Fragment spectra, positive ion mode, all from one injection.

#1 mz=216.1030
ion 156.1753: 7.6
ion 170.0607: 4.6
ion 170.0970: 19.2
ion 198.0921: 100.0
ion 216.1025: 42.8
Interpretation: Ion C13H14NO2+, likely [M+H]+ of C13H13NO2; structure open. Retention time: 317 s.
Fragment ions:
  m/z 170.0607 C11H8NO+ loss of C2H6O
  m/z 170.0970 C12H12N+ loss of CH2O2
  m/z 198.0921 C13H12NO+ loss of H2O
  m/z 216.1025 precursor

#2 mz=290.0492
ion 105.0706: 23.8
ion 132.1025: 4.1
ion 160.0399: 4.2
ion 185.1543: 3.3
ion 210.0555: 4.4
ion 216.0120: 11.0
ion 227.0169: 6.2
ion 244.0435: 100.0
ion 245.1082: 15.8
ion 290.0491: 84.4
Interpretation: Ion C14H12NO4S+, likely [M+H]+ of C14H11NO4S; structure open. Retention time: 318 s.
Fragment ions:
  m/z 105.0706 C8H9+
  m/z 160.0399 C9H6NO2+
  m/z 210.0555 C13H8NO2+ loss of CH4O2S
  m/z 216.0120 C11H6NO2S+ loss of C3H6O2
  m/z 227.0169 C13H7O2S+ loss of CH5NO2
  m/z 244.0435 C13H10NO2S+ loss of CH2O2
  m/z 290.0491 precursor

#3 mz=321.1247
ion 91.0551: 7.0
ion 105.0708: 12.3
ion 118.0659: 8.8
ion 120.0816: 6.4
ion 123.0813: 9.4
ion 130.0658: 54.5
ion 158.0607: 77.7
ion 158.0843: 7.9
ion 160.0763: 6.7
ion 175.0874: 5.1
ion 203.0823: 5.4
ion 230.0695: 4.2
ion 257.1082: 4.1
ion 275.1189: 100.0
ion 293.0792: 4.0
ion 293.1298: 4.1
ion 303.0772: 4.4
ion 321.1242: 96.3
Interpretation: Composition C19H17N2O3+; not identified further. Retention time: 319 s.
Fragment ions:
  m/z 91.0551 C7H7+
  m/z 105.0708 C8H9+
  m/z 118.0659 C8H8N+
  m/z 120.0816 C8H10N+
  m/z 123.0813 C8H11O+
  m/z 130.0658 C9H8N+
  m/z 158.0607 C10H8NO+
  m/z 160.0763 C10H10NO+
  m/z 175.0874 C10H11N2O+
  m/z 203.0823 C11H11N2O2+
  m/z 257.1082 C18H13N2+ loss of CH2O2 + H2O
  m/z 275.1189 C18H15N2O+ loss of CH2O2
  m/z 293.1298 C18H17N2O2+ loss of CO
  m/z 321.1242 precursor

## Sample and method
Listed for the study as a whole: Epicoccum, Bacillus
Instrument: Q Exactive
Preparation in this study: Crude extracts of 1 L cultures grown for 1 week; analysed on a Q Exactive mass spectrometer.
Time: 1 week
Material: crude extract of culture
Study: Florida Citrus Strains crude extracts - 02212020
Keywords: citrus
